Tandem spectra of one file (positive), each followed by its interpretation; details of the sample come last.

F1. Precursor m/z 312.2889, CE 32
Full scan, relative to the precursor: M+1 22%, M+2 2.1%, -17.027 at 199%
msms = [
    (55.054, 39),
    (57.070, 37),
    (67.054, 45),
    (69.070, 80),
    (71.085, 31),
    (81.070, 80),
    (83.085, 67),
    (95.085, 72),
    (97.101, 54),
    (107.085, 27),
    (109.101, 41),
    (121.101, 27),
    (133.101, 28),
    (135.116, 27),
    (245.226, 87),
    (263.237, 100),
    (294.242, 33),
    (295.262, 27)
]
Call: The ion is C19H38NO2+. Class: Fatty Acyls. (p = 1.00). Eluted at 1 s.
Peak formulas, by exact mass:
  55.054 C4H7+
  57.070 C4H9+
  67.054 C5H7+
  69.070 C5H9+
  71.085 C5H11+
  81.070 C6H9+
  83.085 C6H11+
  95.085 C7H11+
  97.101 C7H13+
  107.085 C8H11+
  109.101 C8H13+
  133.101 C10H13+
  135.116 C10H15+
  245.226 C18H29+ (CH9NO2 lost)
  263.237 C18H31O+ (CH7NO lost)
  295.262 C19H35O2+ (NH3 lost)

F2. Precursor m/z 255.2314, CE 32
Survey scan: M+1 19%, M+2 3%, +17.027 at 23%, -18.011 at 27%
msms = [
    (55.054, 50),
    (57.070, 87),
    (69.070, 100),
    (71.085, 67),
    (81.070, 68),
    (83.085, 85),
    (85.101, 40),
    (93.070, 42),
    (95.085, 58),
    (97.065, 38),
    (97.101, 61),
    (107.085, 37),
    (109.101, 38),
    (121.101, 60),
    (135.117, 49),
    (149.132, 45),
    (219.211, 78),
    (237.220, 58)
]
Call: The ion is C16H31O2+. Class: Fatty Acyls. (p = 1.00). Eluted at 2 s.
Peak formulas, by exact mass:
  55.054 C4H7+
  57.070 C4H9+
  69.070 C5H9+
  71.085 C5H11+
  81.070 C6H9+
  83.085 C6H11+
  85.101 C6H13+
  93.070 C7H9+
  95.085 C7H11+
  97.065 C6H9O+
  97.101 C7H13+
  107.085 C8H11+
  109.101 C8H13+
  135.117 C10H15+
  219.211 C16H27+ (2 H2O lost)
  237.220 C16H29O+ (H2O lost)

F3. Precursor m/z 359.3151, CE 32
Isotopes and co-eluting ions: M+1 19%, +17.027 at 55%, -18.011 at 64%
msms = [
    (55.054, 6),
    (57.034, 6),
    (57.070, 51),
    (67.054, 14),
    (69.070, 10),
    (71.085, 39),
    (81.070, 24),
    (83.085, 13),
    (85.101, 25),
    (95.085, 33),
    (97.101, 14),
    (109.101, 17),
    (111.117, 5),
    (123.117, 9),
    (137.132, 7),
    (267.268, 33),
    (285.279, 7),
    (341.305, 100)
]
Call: The ion is C21H43O4+. Class: Glycerolipids. (p = 1.00). Eluted at 3 s.
Peak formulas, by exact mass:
  55.054 C4H7+
  57.034 C3H5O+
  57.070 C4H9+
  67.054 C5H7+
  69.070 C5H9+
  71.085 C5H11+
  81.070 C6H9+
  83.085 C6H11+
  85.101 C6H13+
  95.085 C7H11+
  97.101 C7H13+
  109.101 C8H13+
  111.117 C8H15+
  137.132 C10H17+
  267.268 C18H35O+ (C3H8O3 lost)
  285.279 C18H37O2+ (C3H6O2 lost)
  341.305 C21H41O3+ (H2O lost)

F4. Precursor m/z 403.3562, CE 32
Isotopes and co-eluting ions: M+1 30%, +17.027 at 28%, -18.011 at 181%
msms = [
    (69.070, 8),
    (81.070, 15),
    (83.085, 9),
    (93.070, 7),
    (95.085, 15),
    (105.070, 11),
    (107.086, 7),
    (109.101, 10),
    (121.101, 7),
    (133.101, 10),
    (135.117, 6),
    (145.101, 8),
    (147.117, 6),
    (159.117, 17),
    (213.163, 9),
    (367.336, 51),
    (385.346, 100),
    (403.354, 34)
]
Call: Ion C27H47O2+, likely [M+H]+ of C27H46O2; structure open. Class: Steroids and steroid derivatives. (p = 0.82). Eluted at 4 s.
Possible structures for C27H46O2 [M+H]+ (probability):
  CC(C)CCCC(C)C1CCC2C3CC4OC45CC(O)CCC5(C)C3CCC12C (12%)
  4beta-hydroxy-cholesterol (LMST01010014), CC(C)CCCC(C)C1CCC2C3CC=C4C(O)C(O)CCC4(C)C3CCC12C (12%)
  5Alpha-Cholestan-3Beta-Ol-6-One, CC(C)CCCC(C)C1CCC2C3CC(=O)C4CC(O)CCC4(C)C3CCC12C (7%)
  CC(C)CCCC(C)C1CC(O)C2C3=C(CCC12C)C1(C)CCC(O)CC1CC3 (5%)
  CC(C)CCCC(C)C1CCC2C3CC(=O)C4CCC(O)CC4(C)C3CCC12C (3%)
  something else (61%)
Peak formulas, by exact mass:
  69.070 C5H9+
  81.070 C6H9+
  83.085 C6H11+
  93.070 C7H9+
  95.085 C7H11+
  105.070 C8H9+
  107.086 C8H11+
  109.101 C8H13+
  133.101 C10H13+
  135.117 C10H15+
  145.101 C11H13+
  147.117 C11H15+
  159.117 C12H15+
  213.163 C16H21+
  367.336 C27H43+ (2 H2O lost)
  385.346 C27H45O+ (H2O lost)
  403.354 C27H47O2+ (precursor)

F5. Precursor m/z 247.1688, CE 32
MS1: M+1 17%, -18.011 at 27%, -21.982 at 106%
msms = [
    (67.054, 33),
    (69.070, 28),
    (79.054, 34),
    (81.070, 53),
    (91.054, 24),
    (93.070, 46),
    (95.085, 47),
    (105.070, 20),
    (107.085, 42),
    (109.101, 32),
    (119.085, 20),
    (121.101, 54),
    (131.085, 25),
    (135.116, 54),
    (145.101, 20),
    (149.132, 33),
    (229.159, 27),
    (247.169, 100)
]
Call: The ion is C16H23O2+. (p = 1.00). Eluted at 4 s.
Peak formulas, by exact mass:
  67.054 C5H7+
  69.070 C5H9+
  79.054 C6H7+
  81.070 C6H9+
  91.054 C7H7+
  93.070 C7H9+
  95.085 C7H11+
  105.070 C8H9+
  107.085 C8H11+
  109.101 C8H13+
  119.085 C9H11+
  131.085 C10H11+
  135.116 C10H15+
  145.101 C11H13+
  149.132 C11H17+ (C5H6O2 lost)
  229.159 C16H21O+ (H2O lost)
  247.169 C16H23O2+ (precursor)

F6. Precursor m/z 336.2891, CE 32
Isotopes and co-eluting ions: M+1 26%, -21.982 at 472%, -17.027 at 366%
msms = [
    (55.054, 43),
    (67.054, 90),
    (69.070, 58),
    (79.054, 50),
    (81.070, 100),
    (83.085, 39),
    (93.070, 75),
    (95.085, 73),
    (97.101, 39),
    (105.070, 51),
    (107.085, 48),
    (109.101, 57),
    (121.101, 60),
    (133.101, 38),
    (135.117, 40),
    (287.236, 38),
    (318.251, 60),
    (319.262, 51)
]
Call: The ion is C21H38NO2+. (p = 0.99). Eluted at 5 s.
Peak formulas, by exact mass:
  55.054 C4H7+
  67.054 C5H7+
  69.070 C5H9+
  79.054 C6H7+
  81.070 C6H9+
  83.085 C6H11+
  93.070 C7H9+
  95.085 C7H11+
  97.101 C7H13+
  105.070 C8H9+
  107.085 C8H11+
  109.101 C8H13+
  133.101 C10H13+
  135.117 C10H15+
  287.236 C20H31O+ (CH7NO lost)
  319.262 C21H35O2+ (NH3 lost)

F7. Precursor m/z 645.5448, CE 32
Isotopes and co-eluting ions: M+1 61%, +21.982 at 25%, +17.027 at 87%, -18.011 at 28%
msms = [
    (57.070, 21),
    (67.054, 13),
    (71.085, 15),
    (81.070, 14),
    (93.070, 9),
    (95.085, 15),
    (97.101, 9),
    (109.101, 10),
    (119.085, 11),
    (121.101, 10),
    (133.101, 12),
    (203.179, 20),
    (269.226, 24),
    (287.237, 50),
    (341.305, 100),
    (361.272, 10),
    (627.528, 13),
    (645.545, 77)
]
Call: Ion C41H73O5+, likely [M+H]+ of C41H72O5; structure open. Class: Glycerolipids. (p = 0.98). Eluted at 7 s.
Peak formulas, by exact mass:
  57.070 C4H9+
  67.054 C5H7+
  71.085 C5H11+
  81.070 C6H9+
  93.070 C7H9+
  95.085 C7H11+
  97.101 C7H13+
  109.101 C8H13+
  119.085 C9H11+
  133.101 C10H13+
  203.179 C15H23+
  269.226 C20H29+
  287.237 C20H31O+
  341.305 C21H41O3+
  361.272 C23H37O3+
  645.545 C41H73O5+ (precursor)

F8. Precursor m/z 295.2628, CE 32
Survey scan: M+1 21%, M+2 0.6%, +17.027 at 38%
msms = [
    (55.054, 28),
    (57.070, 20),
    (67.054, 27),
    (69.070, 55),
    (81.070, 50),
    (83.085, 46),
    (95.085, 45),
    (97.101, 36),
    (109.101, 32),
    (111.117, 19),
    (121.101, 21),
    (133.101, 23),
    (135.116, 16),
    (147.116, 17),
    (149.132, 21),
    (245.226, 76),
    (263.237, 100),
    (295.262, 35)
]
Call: The ion is C19H35O2+. Class: Fatty Acyls. (p = 1.00). Eluted at 9 s.
Peak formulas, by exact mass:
  55.054 C4H7+
  57.070 C4H9+
  67.054 C5H7+
  69.070 C5H9+
  81.070 C6H9+
  83.085 C6H11+
  95.085 C7H11+
  97.101 C7H13+
  109.101 C8H13+
  111.117 C8H15+
  133.101 C10H13+
  135.116 C10H15+
  147.116 C11H15+
  149.132 C11H17+
  245.226 C18H29+ (CH6O2 lost)
  263.237 C18H31O+ (CH4O lost)
  295.262 C19H35O2+ (precursor)

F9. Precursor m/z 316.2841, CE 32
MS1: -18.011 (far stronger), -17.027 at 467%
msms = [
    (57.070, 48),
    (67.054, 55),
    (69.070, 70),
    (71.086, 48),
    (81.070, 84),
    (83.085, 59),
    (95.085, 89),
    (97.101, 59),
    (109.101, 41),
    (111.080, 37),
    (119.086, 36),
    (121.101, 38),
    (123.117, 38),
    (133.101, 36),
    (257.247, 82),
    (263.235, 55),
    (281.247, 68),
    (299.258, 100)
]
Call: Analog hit: Neodihydroprotolichesterinic acid | CC1C(=O)OC(CCCCCCCCCC(C)(C)C)C1C(=O)O | [M+NH4]+ | delta -27.9949 | -CO. 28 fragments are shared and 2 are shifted. Formula C18H34O3, [M+NH4]+. Treat the relationship as a lead only. Eluted at 9 s.
Peak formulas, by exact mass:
  57.070 C4H9+
  67.054 C5H7+
  69.070 C5H9+
  71.086 C5H11+
  81.070 C6H9+
  83.085 C6H11+
  95.085 C7H11+
  97.101 C7H13+
  109.101 C8H13+
  119.086 C9H11+
  133.101 C10H13+
  263.235 C18H31O+ (2 H2O + NH3 lost)
  281.247 C18H33O2+ (H2O + NH3 lost)
  299.258 C18H35O3+ (NH3 lost)

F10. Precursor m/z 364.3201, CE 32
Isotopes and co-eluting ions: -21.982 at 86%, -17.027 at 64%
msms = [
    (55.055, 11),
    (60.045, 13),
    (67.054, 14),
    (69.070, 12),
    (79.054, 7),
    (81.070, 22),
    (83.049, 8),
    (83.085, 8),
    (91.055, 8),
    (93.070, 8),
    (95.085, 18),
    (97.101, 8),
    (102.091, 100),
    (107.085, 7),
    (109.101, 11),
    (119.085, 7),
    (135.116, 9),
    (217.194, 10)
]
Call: The ion is C23H42NO2+. (p = 1.00). Eluted at 9 s.
Peak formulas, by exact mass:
  55.055 C4H7+
  67.054 C5H7+
  69.070 C5H9+
  79.054 C6H7+
  81.070 C6H9+
  83.049 C5H7O+
  83.085 C6H11+
  91.055 C7H7+
  93.070 C7H9+
  95.085 C7H11+
  97.101 C7H13+
  107.085 C8H11+
  109.101 C8H13+
  119.085 C9H11+
  135.116 C10H15+
  217.194 C16H25+

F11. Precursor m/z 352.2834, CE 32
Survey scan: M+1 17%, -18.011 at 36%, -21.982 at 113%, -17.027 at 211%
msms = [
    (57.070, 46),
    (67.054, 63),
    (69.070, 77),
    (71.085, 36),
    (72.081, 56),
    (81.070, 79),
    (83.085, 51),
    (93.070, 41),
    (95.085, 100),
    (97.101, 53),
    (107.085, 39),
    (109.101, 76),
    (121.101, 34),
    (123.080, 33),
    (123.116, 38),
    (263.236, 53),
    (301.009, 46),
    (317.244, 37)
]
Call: The ion is C21H38NO3+. (p = 0.99). Eluted at 10 s.
Peak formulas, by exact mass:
  57.070 C4H9+
  67.054 C5H7+
  69.070 C5H9+
  71.085 C5H11+
  81.070 C6H9+
  83.085 C6H11+
  93.070 C7H9+
  95.085 C7H11+
  97.101 C7H13+
  107.085 C8H11+
  109.101 C8H13+
  263.236 C18H31O+ (C3H7NO2 lost)

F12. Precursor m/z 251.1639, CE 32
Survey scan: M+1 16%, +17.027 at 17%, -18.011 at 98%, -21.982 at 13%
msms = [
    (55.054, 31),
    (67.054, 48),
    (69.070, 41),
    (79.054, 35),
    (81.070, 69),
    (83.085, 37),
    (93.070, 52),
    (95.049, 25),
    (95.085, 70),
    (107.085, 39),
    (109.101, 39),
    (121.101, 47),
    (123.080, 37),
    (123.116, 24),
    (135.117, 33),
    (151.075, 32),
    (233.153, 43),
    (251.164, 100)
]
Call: The ion is C15H23O3+. (p = 1.00). Eluted at 12 s.
Peak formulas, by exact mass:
  55.054 C4H7+
  67.054 C5H7+
  69.070 C5H9+
  79.054 C6H7+
  81.070 C6H9+
  83.085 C6H11+
  93.070 C7H9+
  95.049 C6H7O+
  95.085 C7H11+
  107.085 C8H11+
  109.101 C8H13+
  135.117 C10H15+
  151.075 C9H11O2+
  233.153 C15H21O2+ (H2O lost)
  251.164 C15H23O3+ (precursor)

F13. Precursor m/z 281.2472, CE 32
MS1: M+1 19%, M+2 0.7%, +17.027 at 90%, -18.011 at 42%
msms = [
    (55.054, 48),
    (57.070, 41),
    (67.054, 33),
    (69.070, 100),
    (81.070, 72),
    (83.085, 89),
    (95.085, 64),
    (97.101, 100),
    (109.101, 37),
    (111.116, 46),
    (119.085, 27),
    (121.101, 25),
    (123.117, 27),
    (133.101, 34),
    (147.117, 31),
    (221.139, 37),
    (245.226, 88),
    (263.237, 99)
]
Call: The ion is C18H33O2+. Class: Fatty Acyls. (p = 1.00) May be an in-source fragment of F9. Eluted at 12 s.
Peak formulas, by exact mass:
  55.054 C4H7+
  57.070 C4H9+
  67.054 C5H7+
  69.070 C5H9+
  81.070 C6H9+
  83.085 C6H11+
  95.085 C7H11+
  97.101 C7H13+
  109.101 C8H13+
  111.116 C8H15+
  119.085 C9H11+
  133.101 C10H13+
  147.117 C11H15+
  245.226 C18H29+ (2 H2O lost)
  263.237 C18H31O+ (H2O lost)

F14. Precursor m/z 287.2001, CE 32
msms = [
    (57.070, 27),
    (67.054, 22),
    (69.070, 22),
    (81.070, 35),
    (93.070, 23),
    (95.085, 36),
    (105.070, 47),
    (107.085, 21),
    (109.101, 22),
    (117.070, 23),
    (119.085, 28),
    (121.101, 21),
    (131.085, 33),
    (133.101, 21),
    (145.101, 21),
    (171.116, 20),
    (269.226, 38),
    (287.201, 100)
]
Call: The ion is C19H27O2+. (p = 0.98). Eluted at 13 s.
Peak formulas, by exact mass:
  57.070 C4H9+
  67.054 C5H7+
  69.070 C5H9+
  81.070 C6H9+
  93.070 C7H9+
  95.085 C7H11+
  105.070 C8H9+
  107.085 C8H11+
  109.101 C8H13+
  117.070 C9H9+
  119.085 C9H11+
  131.085 C10H11+
  133.101 C10H13+
  145.101 C11H13+
  171.116 C13H15+
  287.201 C19H27O2+ (precursor)

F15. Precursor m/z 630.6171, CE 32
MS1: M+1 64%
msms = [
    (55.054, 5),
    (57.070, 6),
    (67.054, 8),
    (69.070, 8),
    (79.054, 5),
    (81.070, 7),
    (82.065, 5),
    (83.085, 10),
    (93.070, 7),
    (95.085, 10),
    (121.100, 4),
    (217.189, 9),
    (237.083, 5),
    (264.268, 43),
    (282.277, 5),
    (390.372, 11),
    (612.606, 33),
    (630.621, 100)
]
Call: Head-group and chain ions give ceramide: Cer 18:1;O2/24:1, C42H81NO3, [M+H-H2O]+. Eluted at 13 s.
Peak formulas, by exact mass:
  55.054 C4H7+
  57.070 C4H9+
  67.054 C5H7+
  69.070 C5H9+
  79.054 C6H7+
  81.070 C6H9+
  82.065 C5H8N+
  83.085 C6H11+
  93.070 C7H9+
  95.085 C7H11+
  264.268 C18H34N+
  282.277 C18H36NO+
  390.372 C26H48NO+
  612.606 C42H78NO+ (H2O lost)
  630.621 C42H80NO2+ (precursor)

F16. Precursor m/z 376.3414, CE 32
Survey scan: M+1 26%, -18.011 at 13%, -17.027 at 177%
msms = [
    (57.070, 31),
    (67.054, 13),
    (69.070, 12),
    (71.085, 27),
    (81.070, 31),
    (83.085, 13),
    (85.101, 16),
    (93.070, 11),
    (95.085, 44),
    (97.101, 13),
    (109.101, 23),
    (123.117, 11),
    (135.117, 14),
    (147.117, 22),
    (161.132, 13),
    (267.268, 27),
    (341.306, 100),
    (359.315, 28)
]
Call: The ion is C21H46NO4+. (p = 0.94). Eluted at 13 s.
Peak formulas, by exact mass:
  57.070 C4H9+
  67.054 C5H7+
  69.070 C5H9+
  71.085 C5H11+
  81.070 C6H9+
  83.085 C6H11+
  85.101 C6H13+
  93.070 C7H9+
  95.085 C7H11+
  97.101 C7H13+
  109.101 C8H13+
  135.117 C10H15+
  147.117 C11H15+
  161.132 C12H17+
  267.268 C18H35O+
  341.306 C21H41O3+ (H2O + NH3 lost)
  359.315 C21H43O4+ (NH3 lost)

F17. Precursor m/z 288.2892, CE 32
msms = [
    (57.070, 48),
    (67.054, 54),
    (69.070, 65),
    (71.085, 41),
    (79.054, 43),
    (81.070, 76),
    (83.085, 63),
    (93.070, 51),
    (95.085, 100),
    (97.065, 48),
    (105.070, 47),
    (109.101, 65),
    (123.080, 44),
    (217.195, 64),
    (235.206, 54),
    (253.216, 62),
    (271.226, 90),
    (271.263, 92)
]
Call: The ion is C17H38NO2+. Another ion of the same compound would help confirm this. (p = 0.93). Eluted at 14 s.
Peak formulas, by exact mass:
  57.070 C4H9+
  67.054 C5H7+
  69.070 C5H9+
  71.085 C5H11+
  79.054 C6H7+
  81.070 C6H9+
  83.085 C6H11+
  93.070 C7H9+
  95.085 C7H11+
  97.065 C6H9O+
  109.101 C8H13+
  271.263 C17H35O2+ (NH3 lost)

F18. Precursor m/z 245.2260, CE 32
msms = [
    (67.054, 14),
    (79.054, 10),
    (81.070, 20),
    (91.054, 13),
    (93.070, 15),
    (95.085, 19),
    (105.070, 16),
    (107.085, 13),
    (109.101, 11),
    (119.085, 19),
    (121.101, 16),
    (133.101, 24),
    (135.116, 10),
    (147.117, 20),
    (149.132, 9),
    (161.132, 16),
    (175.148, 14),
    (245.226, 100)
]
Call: The ion is C18H29+. (p = 1.00). Eluted at 14 s.
Peak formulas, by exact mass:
  67.054 C5H7+
  79.054 C6H7+
  81.070 C6H9+
  91.054 C7H7+
  93.070 C7H9+
  95.085 C7H11+
  105.070 C8H9+
  107.085 C8H11+
  109.101 C8H13+
  119.085 C9H11+
  133.101 C10H13+
  135.116 C10H15+
  147.117 C11H15+ (C7H14 lost)
  149.132 C11H17+ (C7H12 lost)
  161.132 C12H17+ (C6H12 lost)
  175.148 C13H19+ (C5H10 lost)
  245.226 C18H29+ (precursor)

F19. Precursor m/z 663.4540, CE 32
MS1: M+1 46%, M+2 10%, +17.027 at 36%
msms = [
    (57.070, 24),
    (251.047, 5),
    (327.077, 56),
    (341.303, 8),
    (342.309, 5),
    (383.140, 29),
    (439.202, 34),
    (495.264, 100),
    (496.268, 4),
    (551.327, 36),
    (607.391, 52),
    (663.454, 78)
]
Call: Tentative: Tris(2,4-di-tert-butylphenyl)phosphate (C42H63O4P, [M+H]+), CC(C)(C)c1ccc(OP(=O)(Oc2ccc(C(C)(C)C)cc2C(C)(C)C)Oc2ccc(C(C)(C)C)cc2C(C)(C)C)c(C(C)(C)C)c1, or a close isomer. Class: Organic phosphoric acids and derivatives. Eluted at 16 s.
Peak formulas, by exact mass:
  327.077 C18H16O4P+
  383.140 C22H24O4P+
  439.202 C26H32O4P+
  495.264 C30H40O4P+
  551.327 C34H48O4P+
  607.391 C38H56O4P+ (C4H8 lost)
  663.454 C42H64O4P+ (precursor)

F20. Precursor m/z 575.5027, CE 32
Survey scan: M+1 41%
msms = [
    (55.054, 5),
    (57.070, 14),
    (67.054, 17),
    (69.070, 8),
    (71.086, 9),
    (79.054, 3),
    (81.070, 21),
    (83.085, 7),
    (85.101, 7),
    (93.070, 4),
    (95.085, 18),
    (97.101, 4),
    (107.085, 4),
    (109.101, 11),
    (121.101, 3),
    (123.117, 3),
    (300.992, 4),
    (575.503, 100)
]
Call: The ion is C37H67O4+. Class: Glycerolipids. (p = 1.00). Eluted at 17 s.
Peak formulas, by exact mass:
  55.054 C4H7+
  57.070 C4H9+
  67.054 C5H7+
  69.070 C5H9+
  71.086 C5H11+
  79.054 C6H7+
  81.070 C6H9+
  83.085 C6H11+
  85.101 C6H13+
  93.070 C7H9+
  95.085 C7H11+
  97.101 C7H13+
  107.085 C8H11+
  109.101 C8H13+
  575.503 C37H67O4+ (precursor)

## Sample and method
Organism: Mus musculus
Mass spectrometer: Thermo Q Exactive HF hybrid Orbitrap
Material: liver
Medium: standard chow diet
Project: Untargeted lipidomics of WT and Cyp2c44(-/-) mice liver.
